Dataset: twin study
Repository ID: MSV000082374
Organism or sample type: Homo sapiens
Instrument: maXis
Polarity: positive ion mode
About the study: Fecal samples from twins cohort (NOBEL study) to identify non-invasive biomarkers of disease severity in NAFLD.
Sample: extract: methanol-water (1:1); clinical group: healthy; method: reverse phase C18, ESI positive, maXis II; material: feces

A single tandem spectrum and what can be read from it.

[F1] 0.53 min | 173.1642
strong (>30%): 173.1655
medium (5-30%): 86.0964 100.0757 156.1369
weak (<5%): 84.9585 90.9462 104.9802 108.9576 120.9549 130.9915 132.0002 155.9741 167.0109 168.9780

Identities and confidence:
F1 (173.1642): C9H21N2O+; most likely C9H20N2O as [M+H]+. No structure assigned.
Peak assignments: 173.1655: C9H21N2O+ precursor | 156.1369: C9H18NO+ (loss of NH3) | 100.0757: C5H10NO+ (loss of C4H11N) | 86.0964: C5H12N+ (loss of C4H9NO)
